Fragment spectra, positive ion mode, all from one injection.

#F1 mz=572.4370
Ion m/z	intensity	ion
87.044	477	C4H7O2+
89.060	9999	C4H9O2+
90.063	909
90.977	381
91.889	424
133.086	6166	C6H13O3+
177.112	1201	C8H17O4+
221.138	566	C10H21O5+
283.175	401	C12H27O7+
327.093	327
415.253	784	C18H39O10+
Likely formula C28H58O10 ([M+NH4]+, ion C28H62NO10+). Class: Organooxygen compounds. Eluted at 316 s.
Candidates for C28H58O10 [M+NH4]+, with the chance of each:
- CCCCCCCCCCOCCOCCOCCOCCOCCOCCOCCOCCOCCO 0.13
- CCCCCCC(CCC)OCCOCCOCCOCCOCCOCCOCCOCCOCCO 0.05
- CCCCCCCCC(C)OCCOCCOCCOCCOCCOCCOCCOCCOCCO (in silico) 0.04
- not listed 0.78

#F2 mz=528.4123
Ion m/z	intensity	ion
57.070	360
69.907	311
87.044	523	C4H7O2+
89.060	9999	C4H9O2+
91.890	424
133.086	7089	C6H13O3+
177.112	990	C8H17O4+
282.269	398
297.187	455
324.124	386
371.228	1266	C16H35O9+
375.347	382
Likely formula C26H54O9 ([M+NH4]+, ion C26H58NO9+). Eluted at 317 s.
Candidates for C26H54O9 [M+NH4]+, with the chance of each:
- CCCCCCCCCCOCCOCCOCCOCCOCCOCCOCCOCCO 0.12
- CCCCCCC(CCC)OCCOCCOCCOCCOCCOCCOCCOCCO 0.07
- CCCCCCCCC(C)OCCOCCOCCOCCOCCOCCOCCOCCO (in silico) 0.04
- not listed 0.77

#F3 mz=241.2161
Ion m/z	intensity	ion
55.055	1877	C4H7+
57.034	2636	C3H5O+
57.070	9999	C4H9+
67.055	3354	C5H7+
69.070	4697	C5H9+
71.049	2365	C4H7O+
71.086	2223	C5H11+
81.070	6786	C6H9+
83.086	4343	C6H11+
85.065	3095	C5H9O+
85.101	3376	C6H13+
90.977	2258
93.070	1781	C7H9+
95.086	7807	C7H11+
97.065	1620	C6H9O+
97.101	2790	C7H13+
99.080	3261	C6H11O+
106.951	3039
107.086	2257	C8H11+
109.101	8012	C8H13+
110.105	1421
111.117	1821	C8H15+
113.096	2379	C7H13O+
115.979	2055
121.101	4292	C9H13+
123.081	1514	C8H11O+
123.117	4318	C9H15+
127.112	3667	C8H15O+
131.974	3564
135.117	2510
149.133	2922
159.969	3879
177.980	2232
205.195	4487	C15H25+
223.206	2140	C15H27O+
241.216	4763	C15H29O2+ (precursor)
Ion formula C15H29O2+; adduct and structure open. Eluted at 336 s.

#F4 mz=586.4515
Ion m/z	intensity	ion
87.044	1001	C4H7O2+
89.060	9999	C4H9O2+
91.887	635
91.890	482
131.144	377
133.086	7128	C6H13O3+
151.187	357
158.170	355
177.112	1456	C8H17O4+
266.977	375
315.192	640
398.732	467
415.254	883	C18H39O10+
Likely formula C29H60O10 ([M+NH4]+, ion C29H64NO10+). Eluted at 336 s.
Candidates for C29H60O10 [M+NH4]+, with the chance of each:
- CCCCCCCCCCCOCCOCCOCCOCCOCCOCCOCCOCCOCCO 0.17
- CCCCCCCCCC(C)OCCOCCOCCOCCOCCOCCOCCOCCOCCO (in silico) 0.05
- not listed 0.78

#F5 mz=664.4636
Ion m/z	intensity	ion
57.070	4011	C4H9+
87.044	2695	C4H7O2+
89.060	9999	C4H9O2+
121.065	2035	C8H9O+
131.071	794	C6H11O3+
133.086	5815	C6H13O3+
134.089	492
147.081	1426	C10H11O+
149.096	393	C10H13O+
163.112	307	C11H15O+
165.091	1105	C10H13O2+
177.112	1377	C8H17O4+
191.107	553	C12H15O2+
209.118	398	C12H17O3+
233.190	2134
259.206	446
277.216	2400	C18H29O2+
278.219	479
321.242	653	C20H33O3+
491.677	308
553.387	303
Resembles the [M+NH4]+ spectrum of Nonoxynol-9 (CCCCCCCCCc1ccc(OCCOCCOCCOCCOCCOCCOCCOCCOCCO)cc1, m/z 634.4525); the precursor differs by +CH2O. Formula C34H62O11, [M+NH4]+. Treat the relationship as a lead only. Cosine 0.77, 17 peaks. Eluted at 328 s.

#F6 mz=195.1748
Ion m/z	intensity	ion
57.070	2381	C4H9+
73.029	439
81.070	383
85.945	312
89.060	1598
91.057	616
91.889	341
95.049	359
95.086	556	C7H11+
97.065	399
98.984	5297
109.101	493	C8H13+
113.964	1714
121.101	345
125.964	542
126.972	480
131.951	747
131.975	902
133.086	458
137.097	305
139.112	9999	C9H15O+
140.115	727
149.961	809
167.070	622
172.977	428
173.136	620
195.175	5937	C13H23O+ (precursor)
Likely formula C13H22O ([M+H]+, ion C13H23O+). Eluted at 316 s.

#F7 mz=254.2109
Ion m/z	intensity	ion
55.055	988	C4H7+
57.034	746	C3H5O+
57.070	3176	C4H9+
67.054	1022	C5H7+
69.070	2534	C5H9+
71.086	7641	C5H11+
74.060	1272
79.054	1138	C6H7+
81.070	2370	C6H9+
83.086	2190	C6H11+
85.065	898	C5H9O+
85.101	726	C6H13+
89.060	1359
91.054	720	C7H7+
93.070	1393	C7H9+
95.086	3122	C7H11+
97.065	781	C6H9O+
97.101	1390	C7H13+
99.080	4948	C6H11O+
105.070	771	C8H9+
107.086	1324	C8H11+
109.101	2702	C8H13+
111.081	774	C7H11O+
121.101	3037	C9H13+
123.081	9999	C8H11O+
123.117	1228	C9H15+
125.096	958	C8H13O+
135.117	1219	C10H15+
137.096	2198	C9H13O+
139.112	913	C9H15O+
149.133	1048	C11H17+
151.148	1732	C11H19+
177.164	734	C13H21+
214.216	1097
237.148	721
237.185	2717	C15H25O2+
Ion formula C15H28NO2+; adduct and structure open. Eluted at 320 s.

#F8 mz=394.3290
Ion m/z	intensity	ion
57.070	318	C4H9+
61.965	65
69.034	76	C4H5O+
71.086	512	C5H11+
85.065	73	C5H9O+
85.101	338	C6H13+
87.044	98	C4H7O2+
89.060	1445
100.065	72
123.080	151	C8H11O+
133.086	702
149.023	148
177.112	146
239.149	259
248.761	77
296.208	82
379.305	323
394.329	9999	C22H45NNaO3+ (precursor)
Ion formula C22H45NNaO3+; adduct and structure open. This ion alone may not settle the call. Eluted at 330 s.

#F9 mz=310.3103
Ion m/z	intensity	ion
55.055	1874	C4H7+
57.070	4631	C4H9+
60.045	2312	C2H6NO+
69.070	6518	C5H9+
71.086	3520	C5H11+
81.070	1599	C6H9+
83.086	5522	C6H11+
85.101	3286	C6H13+
90.977	1936
93.070	1024	C7H9+
95.085	2800	C7H11+
97.065	772	C6H9O+
97.101	5322	C7H13+
106.951	1071
107.086	1084	C8H11+
107.967	1308
109.101	1656	C8H13+
111.117	2561	C8H15+
121.101	848	C9H13+
123.042	1855
123.081	1278	C8H11O+
123.117	1510	C9H15+
135.117	872	C10H15+
137.058	992
142.939	3418
158.964	825
175.034	799
183.139	715
214.077	820
268.300	4419	C18H38N+
269.303	1093
275.201	1263
293.212	1629
294.053	1445
295.056	745
310.310	9999	C20H40NO+ (precursor)
Ion formula C20H40NO+; adduct and structure open. Eluted at 309 s.
Candidates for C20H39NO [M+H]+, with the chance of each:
- N-[(Z)-octadec-9-enyl]acetamide, CCCCCCCCC=CCCCCCCCCNC(C)=O 0.30
- not listed 0.70

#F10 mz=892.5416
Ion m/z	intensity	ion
73.065	433	C4H9O+
87.044	2173	C4H7O2+
87.055	430
89.060	7753
105.070	9999	C8H9+
106.074	618
121.065	768	C8H9O+
131.071	653	C6H11O3+
131.086	594	C10H11+
133.086	4184
147.081	1647	C10H11O+
177.112	561
188.829	507
216.858	518
225.127	2363	C16H17O+
244.157	434
267.082	491
294.120	572
341.734	429
539.457	488
565.657	501
644.356	503
800.192	546
Likely formula C48H74O14 ([M+NH4]+, ion C48H78NO14+). Class: Benzene and substituted derivatives. Eluted at 334 s.
Candidates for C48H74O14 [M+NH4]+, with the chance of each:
- CC(c1ccccc1)c1ccc(OCCOCCOCCOCCOCCOCCOCCOCCOCCOCCOCCOCCOCCO)c(C(C)c2ccccc2)c1 0.30
- not listed 0.70

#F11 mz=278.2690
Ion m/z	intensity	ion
57.070	9242	C4H9+
58.074	982
59.050	4165	C3H7O+
64.978	1935
69.070	1496	C5H9+
71.086	9999	C5H11+
72.089	651
80.948	2010
81.070	806	C6H9+
83.086	3176	C6H11+
85.101	9901	C6H13+
86.105	382
87.081	779	C5H11O+
89.060	972
90.977	2086
91.889	460
95.049	501
95.085	380
97.065	818	C6H9O+
97.101	370
99.117	610	C7H15+
103.075	4934	C5H11O2+
104.079	337
107.070	1216	C4H11O3+
109.101	471	C8H13+
115.075	619	C6H11O2+
121.086	1360	C5H13O3+
123.081	373
141.164	438	C10H21+
149.023	1133
219.057	453
255.819	340
261.185	341
261.222	476
261.242	3232	C15H33O3+
262.246	729
Likely formula C15H32O3 ([M+NH4]+, ion C15H36NO3+). Class: Organooxygen compounds. Eluted at 333 s.
Candidates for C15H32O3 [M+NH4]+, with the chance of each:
- 1-[2-(2-methoxyethoxy)ethoxy]decane, CCCCCCCCCCOCCOCCOC 0.15
- not listed 0.85

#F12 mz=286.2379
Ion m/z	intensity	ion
57.070	4672	C4H9+
69.070	1931	C5H9+
71.049	1478	C4H7O+
71.086	1320	C5H11+
81.070	2274	C6H9+
82.945	3043
83.086	1320	C6H11+
85.065	2248	C5H9O+
85.101	2058	C6H13+
86.060	7407
90.977	2267
93.070	1234	C7H9+
95.086	3537	C7H11+
97.065	1665	C6H9O+
97.101	1322	C7H13+
107.085	2185	C8H11+
109.065	2040	C7H9O+
109.101	2832	C8H13+
111.081	1218	C7H11O+
121.102	1478	C9H13+
123.081	1651	C8H11O+
123.117	2671	C9H15+
125.096	1332	C8H13O+
127.112	1469	C8H15O+
135.117	1758	C10H15+
137.133	1598	C10H17+
145.101	1580	C11H13+
147.117	1988	C11H15+
149.096	1453	C10H13O+
149.133	1657	C11H17+
177.127	1304
215.180	1656	C16H23+
251.200	9999	C16H27O2+
252.204	1747
269.211	6519	C16H29O3+
270.214	1650
Ion formula C16H32NO3+; adduct and structure open. Eluted at 312 s.

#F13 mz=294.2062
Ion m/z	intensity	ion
57.070	2937	C4H9+
90.977	4614
158.964	1805
161.096	3715	C11H13O+
162.099	594
165.055	2124	C9H9O3+
175.112	1003	C12H15O+
179.107	779	C11H15O2+
203.107	4035
204.110	604
221.117	9999	C13H17O3+
222.121	1487
226.951	469
Ion formula C17H28NO3+; adduct and structure open. Eluted at 330 s.

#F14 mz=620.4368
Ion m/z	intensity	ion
57.070	4965	C4H9+
69.070	414
77.109	302
87.044	1391	C4H7O2+
89.060	9999	C4H9O2+
91.888	637
121.065	2051	C8H9O+
123.080	488
133.086	5058	C6H13O3+
147.081	576	C10H11O+
165.091	1268	C10H13O2+
177.112	978	C8H17O4+
191.989	402
233.190	1852	C16H25O+
277.216	2663	C18H29O2+
278.221	439
281.165	421
357.145	444
424.055	421
440.690	452
571.229	394
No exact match. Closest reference: Nonoxynol-9, CCCCCCCCCc1ccc(OCCOCCOCCOCCOCCOCCOCCOCCOCCO)cc1 ([M+NH4]+ 634.4525), shifted by -14.0157 (-CH2). Formula C32H58O10, [M+NH4]+. Treat the relationship as a lead only. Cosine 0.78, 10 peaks. Eluted at 330 s.

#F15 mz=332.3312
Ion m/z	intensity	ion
55.055	177
57.034	203
57.070	365	C4H9+
58.066	1930	C3H8N+
59.050	329
69.070	305	C5H9+
76.977	171
79.976	173
81.070	344	C6H9+
83.086	368	C6H11+
90.977	229
91.054	5156	C7H7+
91.888	615
92.058	446
95.085	285	C7H11+
97.065	767
99.044	323
99.080	281
101.060	325
109.101	252	C8H13+
111.080	312
113.060	295
113.903	180
119.086	269	C9H11+
128.954	536
135.117	235	C10H15+
137.096	312
149.060	619
156.880	175
178.829	192
240.268	2405	C16H34N+
252.105	233
259.129	265
299.222	223
332.331	9999	C23H42N+ (precursor)
Ion formula C23H42N+; adduct and structure open. Eluted at 327 s.

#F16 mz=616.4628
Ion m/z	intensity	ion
57.070	1249	C4H9+
71.086	1389	C5H11+
73.065	351
85.101	1455	C6H13+
87.044	867	C4H7O2+
89.060	9999	C4H9O2+
90.063	538
91.888	402
91.890	325
117.091	304
131.071	427	C6H11O3+
133.086	5317	C6H13O3+
141.164	352
177.112	1335	C8H17O4+
482.452	303
Likely formula C30H62O11 ([M+NH4]+, ion C30H66NO11+). Eluted at 319 s.
Candidates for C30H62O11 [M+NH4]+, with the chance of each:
- CCCCCCCCCCOCCOCCOCCOCCOCCOCCOCCOCCOCCOCCO 0.46
- not listed 0.54

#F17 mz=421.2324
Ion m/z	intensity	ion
57.070	236	C4H9+
80.948	554
90.977	796
109.101	159
127.112	216	C8H15O+
141.089	336	C6H14NaO2+
146.982	5253	C2H5NaO4P+
147.985	216
149.024	1054
158.964	351
203.045	711	C6H13NaO4P+
211.206	213	C14H27O+
216.923	428
221.055	1603	C6H15NaO5P+
226.951	291
321.144	3398	C12H27NaO6P+
322.146	561
421.232	9999	C18H39NaO7P+ (precursor)
Likely formula C18H39O7P ([M+Na]+, ion C18H39NaO7P+). Class: Organic phosphoric acids and derivatives. Eluted at 337 s.
Candidates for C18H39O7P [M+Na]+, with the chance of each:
- Tri(butoxyethyl)phosphate, CCCCOCCOP(=O)(OCCOCCCC)OCCOCCCC 0.16
- not listed 0.84

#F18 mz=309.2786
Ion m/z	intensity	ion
55.055	1052	C4H7+
57.070	1302	C4H9+
60.045	1222
67.055	1404	C5H7+
69.070	2768	C5H9+
71.086	770	C5H11+
81.070	1412	C6H9+
83.086	2282	C6H11+
85.065	1058	C5H9O+
85.101	482	C6H13+
90.977	1686
93.070	369
95.086	3396	C7H11+
96.089	393
97.101	1018	C7H13+
106.951	760
107.086	1083	C8H11+
109.101	9999	C8H13+
110.105	1011
111.080	558	C7H11O+
111.117	575	C8H15+
119.086	420	C9H11+
121.101	1024	C9H13+
123.042	751
123.081	486	C8H11O+
123.117	2292	C9H15+
135.117	923	C10H15+
137.133	1265	C10H17+
149.133	2043	C11H17+
151.148	1510	C11H19+
161.132	377
163.148	774	C12H19+
175.034	449
177.164	489	C13H21+
245.190	423
268.300	848
Ion formula C20H37O2+; adduct and structure open. Eluted at 335 s.

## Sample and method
Sample: blank injection
